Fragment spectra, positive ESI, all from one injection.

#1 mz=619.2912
342.1839=17
341.1812=100
279.1141=6
251.1198=8
245.1308=7
244.1276=39 C10H18N3O4+
206.0976=5 C12H16NS+
147.0739=15
130.0475=6
120.0795=5
Result: Likely formula C29H42N6O7S ([M+H]+, ion C29H43N6O7S+). Likely class: Polypeptides. Retention time: 143 s.
Chance of each structure for C29H42N6O7S [M+H]+: CSCCC(N)C(=O)NC(Cc1ccccc1)C(=O)N1CCCC1C(=O)N1CCCC1C(=O)NC(CCC(N)=O)C(=O)O (in silico), p=0.22; something else, p=0.78

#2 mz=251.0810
251.0816=100 C10H16N2NaO2S+ precursor
249.1669=9
156.0688=13
153.0685=9
120.0774=8
112.0903=8
110.0766=8
105.0701=9
92.0511=9 C3H10NS+ (C7H6NNaO2 lost)
86.0958=18 C5H12N+ (C5H4NNaO2S lost)
Result: Likely formula C10H16N2O2S ([M+Na]+, ion C10H16N2NaO2S+). Likely class: Carboxylic acids and derivatives. Another ion of the same compound would help confirm this. Retention time: 109 s.

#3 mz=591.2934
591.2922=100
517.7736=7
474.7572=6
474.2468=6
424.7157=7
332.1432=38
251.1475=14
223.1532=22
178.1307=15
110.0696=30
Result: No annotation. Retention time: 61 s.

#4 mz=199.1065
199.1066=100 C9H15N2O3+ precursor
181.0977=15
163.0848=28 C9H11N2O+ (2 H2O lost)
135.0905=18 C8H11N2+ (CH2O2 + H2O lost)
135.0525=6
133.0735=6
121.0751=25 C7H9N2+ (C2H6O3 lost)
120.0807=8
109.0746=27 C6H9N2+ (C3H6O3 lost)
84.0786=7
Result: Composition C9H15N2O3+; not identified further. May be an in-source fragment. Retention time: 32 s.

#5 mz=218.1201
218.1186=5 C10H20NO2S+ precursor
177.1127=8
176.1091=100 C8H18NOS+ (C2H2O lost)
162.0923=3
159.0819=3
148.0770=5 C6H14NOS+ (C4H6O lost)
120.0462=14 C4H10NOS+ (C6H10O lost)
103.0201=5 C4H7OS+ (C6H13NO lost)
99.0789=15 C6H11O+ (C4H9NOS lost)
78.0369=22 C2H8NS+ (C8H12O2 lost)
Result: Level 4: C10H19NO2S | [M+H]+. Retention time: 183 s.

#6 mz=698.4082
698.4081=46 C32H56N7O10+ precursor
529.3046=26
528.3024=100 C29H42N3O6+ (C3H14N4O4 lost)
483.2989=19
482.2969=77
318.1653=22
312.1912=53
217.1174=52
211.1429=44 C11H19N2O2+
183.1478=70 C10H19N2O+
Result: Likely formula C32H55N7O10 ([M+H]+, ion C32H56N7O10+). Likely class: Polypeptides. Retention time: 142 s.

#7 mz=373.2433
371.2284=47
228.1326=70 C10H18N3O3+ (C7H15NO2 lost)
212.1104=16
211.1059=100 C10H15N2O3+ (C7H18N2O2 lost)
147.1107=19 C6H15N2O2+
146.1150=67
141.1006=21 C7H13N2O+
100.1104=57 C6H14N+
86.0960=14 C5H12N+
84.0788=12
Result: Likely formula C17H32N4O5 ([M+H]+, ion C17H33N4O5+). Retention time: 43 s.

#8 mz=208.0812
208.0776=3
191.1544=4
161.0804=9
160.0776=100 C7H14NOS+ (CH4S lost)
153.0995=7
128.1046=5 C7H14NO+ (CH4S2 lost)
124.0238=19 C3H10NS2+ (C5H8O lost)
106.9976=25 C3H7S2+ (C5H11NO lost)
85.0630=10 C5H9O+ (C3H9NS2 lost)
78.9654=15 CH3S2+ (C7H15NO lost)
Result: Likely formula C8H17NOS2 ([M+H]+, ion C8H18NOS2+). Likely class: Fatty Acyls. Retention time: 183 s.

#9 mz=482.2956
364.2355=4
285.1625=4
284.1595=22
274.1317=4
271.1464=9
270.1425=100 C12H20N3O4+
213.1599=7
185.1632=6 C10H21N2O+
173.0890=22
136.0710=4
Result: Likely formula C23H39N5O6 ([M+H]+, ion C23H40N5O6+). Likely class: Polypeptides. Retention time: 104 s.

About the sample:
Study organism: Homo sapiens
MS platform: maXis
Setting: anaerobic
Extract: SPE, 100% methanol elution
Strain: Megasphaera sp. DNF00912
Material: culture supernatant
Method: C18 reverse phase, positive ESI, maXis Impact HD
Medium: tryptic soy broth
Title: HMP cultures full set
